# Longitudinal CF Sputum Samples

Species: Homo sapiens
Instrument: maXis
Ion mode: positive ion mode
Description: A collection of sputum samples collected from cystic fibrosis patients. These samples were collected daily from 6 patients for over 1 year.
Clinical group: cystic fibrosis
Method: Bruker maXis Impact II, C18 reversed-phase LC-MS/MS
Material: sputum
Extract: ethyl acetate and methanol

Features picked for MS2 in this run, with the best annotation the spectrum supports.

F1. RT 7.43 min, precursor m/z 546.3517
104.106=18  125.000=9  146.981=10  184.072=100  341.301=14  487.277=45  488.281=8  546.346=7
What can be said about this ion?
The ion is C26H54NNaO7P+. Likely class: Glycerophospholipids.

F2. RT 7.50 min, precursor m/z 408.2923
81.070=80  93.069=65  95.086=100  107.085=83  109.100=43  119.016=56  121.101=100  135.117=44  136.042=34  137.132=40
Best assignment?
C24H42NO2S+; most likely C24H41NO2S as [M+H]+. No structure assigned. Likely class: Prenol lipids.
Candidates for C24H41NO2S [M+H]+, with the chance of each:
  COC(=O)C(CS)NCC=C(C)CCC=C(C)CCC=C(C)CCC=C(C)C (0.20)
  other (0.80)

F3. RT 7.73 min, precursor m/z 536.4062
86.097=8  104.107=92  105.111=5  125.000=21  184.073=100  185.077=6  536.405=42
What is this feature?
The ion is C28H59NO6P+. Likely class: Glycerophospholipids.

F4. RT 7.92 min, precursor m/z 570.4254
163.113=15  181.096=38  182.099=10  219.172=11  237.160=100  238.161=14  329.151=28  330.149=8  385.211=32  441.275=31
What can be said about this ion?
The ion is C34H56N3O4+. This ion alone may not settle the call.

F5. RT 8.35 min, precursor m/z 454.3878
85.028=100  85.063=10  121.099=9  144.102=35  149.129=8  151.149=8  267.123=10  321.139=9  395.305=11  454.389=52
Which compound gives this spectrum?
The ion is C27H52NO4+. Likely class: Fatty Acyls.

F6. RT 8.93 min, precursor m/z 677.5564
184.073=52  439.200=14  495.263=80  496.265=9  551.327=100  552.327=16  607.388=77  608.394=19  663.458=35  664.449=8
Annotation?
SM 32:0;O2, C37H77N2O6P, [M+H]+; sphingomyelin by its class-specific fragments.

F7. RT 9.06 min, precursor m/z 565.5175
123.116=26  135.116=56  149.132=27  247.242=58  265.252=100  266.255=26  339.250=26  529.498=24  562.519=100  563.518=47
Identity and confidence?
The ion is C36H69O4+. Likely class: Fatty Acyls.

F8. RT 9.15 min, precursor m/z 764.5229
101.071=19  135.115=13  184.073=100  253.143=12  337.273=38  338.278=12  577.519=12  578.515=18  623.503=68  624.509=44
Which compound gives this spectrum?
Level 4: C43H75NO8P+.

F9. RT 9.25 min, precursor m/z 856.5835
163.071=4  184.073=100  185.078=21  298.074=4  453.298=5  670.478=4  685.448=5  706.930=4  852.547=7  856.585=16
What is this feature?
PC 42:9, C50H82NO8P, [M+H]+; phosphatidylcholine by its class-specific fragments.

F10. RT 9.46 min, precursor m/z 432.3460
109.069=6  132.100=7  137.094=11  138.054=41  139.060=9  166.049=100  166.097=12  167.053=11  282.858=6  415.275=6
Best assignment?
The ion is C27H46NO3+.

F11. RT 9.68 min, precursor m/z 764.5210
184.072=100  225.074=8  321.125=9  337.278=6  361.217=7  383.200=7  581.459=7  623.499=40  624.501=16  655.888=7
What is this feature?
The ion is C43H75NO8P+. Likely class: Glycerophospholipids.

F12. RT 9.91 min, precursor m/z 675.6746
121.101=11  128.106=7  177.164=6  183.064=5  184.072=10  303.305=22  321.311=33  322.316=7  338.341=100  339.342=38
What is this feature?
The ion is C44H87N2O2+. Likely class: Fatty Acyls.
